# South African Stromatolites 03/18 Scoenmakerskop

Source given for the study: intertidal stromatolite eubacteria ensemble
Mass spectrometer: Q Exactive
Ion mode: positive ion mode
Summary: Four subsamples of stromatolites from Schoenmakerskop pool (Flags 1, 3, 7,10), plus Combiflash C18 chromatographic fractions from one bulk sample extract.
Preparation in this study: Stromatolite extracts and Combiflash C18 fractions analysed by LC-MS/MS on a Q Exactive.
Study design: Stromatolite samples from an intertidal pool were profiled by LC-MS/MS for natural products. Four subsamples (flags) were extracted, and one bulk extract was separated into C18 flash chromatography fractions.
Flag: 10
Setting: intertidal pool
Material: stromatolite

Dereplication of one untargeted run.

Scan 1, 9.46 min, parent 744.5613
  550.520: 1000 "C35H68NO3+"
  306.316: 289 "C21H40N+"
  324.326: 279 "C21H42NO+"
  184.074: 203 "C9H12O4+•"
  568.531: 172 "C35H70NO4+"
  244.227: 141 "C14H30NO2+"
  603.535: 93 "C39H71O4+"
  95.086: 86 "C7H11+"
  532.510: 84 "C35H66NO2+"
  81.070: 70 "C6H9+"
Result: The ion is C41H78NO10+. (p = 0.97)

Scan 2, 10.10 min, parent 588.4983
  588.499: 1000 "precursor"
  570.489: 562 "C37H64NO3+ loss of H2O"
  95.086: 343 "C7H11+"
  552.477: 287 "C37H62NO2+ loss of 2 H2O"
  109.101: 231 "C8H13+"
  201.164: 219 "C15H21+"
  191.179: 212 "C14H23+"
  102.055: 211 "C4H8NO2+"
  163.148: 201 "C12H19+"
  107.086: 179 "C8H11+"
Result: Ion C37H66NO4+, likely [M+H]+ of C37H65NO4; structure open. (p = 0.88).
Candidates for C37H65NO4 [M+H]+, with the chance of each: CC(=O)NCC(O)C(O)C(O)CCC(C)C1CCC2(C)C1CCC1(C)C2CCC2C3(C)CCCC(C)(C)C3CCC21C (in silico) 0.15; CC(=O)OC(CN)C(O)C(O)CCC(C)C1CCC2(C)C1CCC1(C)C2CCC2C3(C)CCCC(C)(C)C3CCC21C 0.07; none of these 0.78

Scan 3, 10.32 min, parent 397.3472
  109.065: 1000 "C7H9O+"
  397.347: 925 "precursor"
  97.065: 830 "C6H9O+"
  95.086: 295 "C7H11+"
  81.070: 269 "C6H9+"
  97.101: 191 "C7H13+"
  109.101: 177 "C8H13+"
  83.086: 141 "C6H11+"
  123.117: 115 "C9H15+"
  313.252: 86 "C22H33O+ loss of C6H12"
Result: Ion C28H45O+, likely [M+H]+ of C28H44O; structure open. (p = 0.94).
Candidates for C28H44O [M+H]+, with the chance of each: Ergosta-4,24(28)-dien-3-one, C=C(CCC(C)C1CCC2C3CCC4=CC(=O)CCC4(C)C3CCC12C)C(C)C 0.30; CCC(C=CCC1CCC2C3CCC4=CC(=O)CCC4(C)C3CCC12C)C(C)C 0.04; none of these 0.66

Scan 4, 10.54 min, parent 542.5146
  524.504: 1000 "C33H66NO3+ loss of H2O"
  266.284: 354 "C18H36N+"
  284.295: 317 "C18H38NO+"
  258.243: 151 "C15H32NO2+"
  95.086: 115 "C7H11+"
  81.070: 103 "C6H9+"
  506.493: 87 "C33H64NO2+ loss of 2 H2O"
  83.085: 79 "C6H11+"
  109.101: 73 "C8H13+"
  254.285: 59 "C17H36N+"
Result: Ion C33H68NO4+, likely [M+H]+ of C33H67NO4; structure open. Likely class: Sphingolipids. (p = 0.99)

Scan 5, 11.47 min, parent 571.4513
  95.086: 1000 "C7H11+"
  81.070: 603 "C6H9+"
  119.085: 567 "C9H11+"
  137.133: 538 "C10H17+"
  145.101: 462 "C11H13+"
  107.086: 422 "C8H11+"
  157.101: 413 "C12H13+"
  93.070: 403 "C7H9+"
  133.101: 350 "C10H13+"
  121.101: 330 "C9H13+"
Result: Ion C40H59O2+, likely [M+H]+ of C40H58O2; structure open. Likely class: Prenol lipids. (p = 0.81)

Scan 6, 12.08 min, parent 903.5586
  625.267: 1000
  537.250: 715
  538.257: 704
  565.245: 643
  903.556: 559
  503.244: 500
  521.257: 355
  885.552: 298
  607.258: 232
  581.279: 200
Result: No annotation.

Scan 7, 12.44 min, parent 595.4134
  145.101: 1000 "C11H13+"
  119.086: 878 "C9H11+"
  133.101: 740 "C10H13+"
  157.101: 599 "C12H13+"
  121.101: 551 "C9H13+"
  107.086: 513 "C8H11+"
  159.117: 479 "C12H15+"
  95.085: 473 "C7H11+"
  105.070: 405 "C8H9+"
  81.070: 374 "C6H9+"
Result: Formula C41H54O3 ([M+H]+), rings plus double bonds: 15. No structure assigned.

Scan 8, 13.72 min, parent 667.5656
  115.087: 1000 "C5H11N2O+"
  101.071: 766 "C4H9N2O+"
  338.269: 748 "C20H36NO3+"
  667.564: 656 "precursor"
  337.285: 271 "C20H37N2O2+"
  355.296: 213 "C20H39N2O3+"
  351.301: 207 "C21H39N2O2+"
  116.071: 156 "C5H10NO2+"
  352.285: 147 "C21H38NO3+"
  369.312: 110 "C21H41N2O3+"
Result: Ion C39H75N2O6+, likely [M+H]+ of C39H74N2O6; structure open. Likely class: Carboxylic acids and derivatives. (p = 0.95)

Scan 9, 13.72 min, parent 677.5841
  115.087: 1000 "C5H11N2O+"
  677.583: 313 "precursor"
  377.317: 238 "C23H41N2O2+"
  395.327: 135 "C23H43N2O3+"
  116.071: 104 "C5H10NO2+"
  536.473: 75
  378.301: 66 "C23H40NO3+"
  359.306: 54 "C23H39N2O+"
  95.086: 44 "C7H11+"
  81.070: 37
Result: Ion C41H77N2O5+, likely [M+H]+ of C41H76N2O5; structure open. Likely class: Carboxylic acids and derivatives. (p = 0.91).
Candidates for C41H76N2O5 [M+H]+, with the chance of each: CCCCCCCCC=CCCCCCCCC(=O)OC(C=CCCCCCCCC)CCCCCCC(=O)NC(CCCN)C(=O)O 0.06; CCCCCCCCC=CCCCCCCCC(=O)OC(CCCCCC=CCCCCCCCC)CC(=O)NC(CCCN)C(=O)O (in silico) 0.05; none of these 0.89
